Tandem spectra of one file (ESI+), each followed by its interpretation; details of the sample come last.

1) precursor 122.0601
95.0491/100.0 = C6H7O+
122.0599/85.7 = precursor
105.0446/10.4
77.0386/8.7 = C6H5+
Interpretation: The ion is C7H8NO+. Confidence 1.00. Elutes at 68 s.

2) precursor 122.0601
95.0491/100.0 = C6H7O+
122.0598/91.1 = precursor
105.0446/11.3
77.0385/5.7 = C6H5+
118.0647/4.0
Interpretation: The ion is C7H8NO+. Confidence 1.00. Elutes at 78 s.

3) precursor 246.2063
102.0912/100.0 = C5H12NO+
246.2057/97.5 = precursor
73.0284/20.7 = C3H5O2+
85.0648/12.1 = C5H9O+
84.0805/9.0 = C5H10N+
123.1165/5.2 = C9H15+
129.0907/5.2 = C7H13O2+
114.8931/3.7
103.0751/3.5
81.0695/3.4
112.8954/2.6
155.1564/2.1
150.8295/2.0
Interpretation: The ion is C13H28NO3+. Confidence 0.98. Elutes at 71 s.

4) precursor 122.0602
95.0491/100.0 = C6H7O+
122.0599/82.4 = precursor
105.0446/11.7
77.0386/5.2 = C6H5+
118.0648/3.2
Interpretation: The ion is C7H8NO+. Confidence 1.00. Elutes at 72 s.

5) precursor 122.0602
95.0491/100.0 = C6H7O+
122.0599/96.2 = precursor
77.0386/12.0 = C6H5+
105.0446/11.4
Interpretation: The ion is C7H8NO+. Confidence 1.00. Elutes at 55 s.

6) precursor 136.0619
136.0616/100.0 = precursor
119.0350/25.2 = C5H3N4+
92.0242/6.1 = C4H2N3+
94.0400/3.5 = C4H4N3+
86.8783/3.2
50.9832/2.8
81.9771/2.8
93.8774/2.6
Interpretation: The ion is C5H6N5+. Confidence 1.00. Elutes at 73 s.

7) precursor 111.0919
111.0916/100.0 = precursor
82.0526/45.5
70.0650/25.4 = C4H8N+
83.0603/23.4 = C4H7N2+
67.8875/6.4
84.9613/6.2
Interpretation: The ion is C6H11N2+. Confidence 1.00. Elutes at 54 s.

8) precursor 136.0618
136.0615/100.0 = precursor
119.0350/22.0 = C5H3N4+
92.0243/5.0 = C4H2N3+
94.0399/3.9 = C4H4N3+
109.0508/1.4 = C4H5N4+
82.0397/0.6 = C3H4N3+
Interpretation: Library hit: Adenine; C5H5N5; [M+H]+; Nc1ncnc2[nH]cnc12. A positional isomer or stereoisomer could give the same spectrum. Class: Organoheterocyclic compounds / Imidazopyrimidines. Elutes at 62 s.

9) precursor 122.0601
95.0491/100.0 = C6H7O+
122.0598/92.7 = precursor
105.0446/12.2
77.0386/9.8 = C6H5+
Interpretation: The ion is C7H8NO+. Confidence 1.00. Elutes at 62 s.

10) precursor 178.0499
178.0495/100.0 = precursor
104.0494/25.5 = C7H6N+
91.0542/14.1 = C7H7+
132.0442/13.6 = C8H6NO+
97.0284/10.5 = C5H5O2+
115.0389/9.6
133.0473/9.1
119.0489/9.1 = C8H7O+
161.0423/8.8
105.0526/8.3
160.0391/5.1 = C9H6NO2+
137.0653/2.2
69.0333/2.0 = C4H5O+
76.0392/1.8
Interpretation: The ion is C9H8NO3+. Confidence 0.99. Elutes at 56 s.

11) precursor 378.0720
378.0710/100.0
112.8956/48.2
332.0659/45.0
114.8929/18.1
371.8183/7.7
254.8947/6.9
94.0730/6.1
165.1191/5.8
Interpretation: No annotation. Elutes at 58 s.

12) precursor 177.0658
177.0654/100.0 = precursor
132.0442/18.6 = C8H6NO+
104.0494/17.9 = C7H6N+
136.0615/14.8
160.0390/12.6 = C9H6NO2+
159.0550/2.4 = C9H7N2O+
119.0349/1.6
131.0601/1.1 = C8H7N2+
137.0456/0.6
94.0649/0.6
80.0494/0.5
Interpretation: The ion is C9H9N2O2+. Confidence 0.99. Elutes at 57 s.

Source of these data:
Instrument: Thermo Fusion
Sample metadata: method: positive ion mode; material: metabolite standards; run type: standard
Title: THSTI Mass Spectral Library for Metabolomics
Tags: metabolomics, standards
Accession: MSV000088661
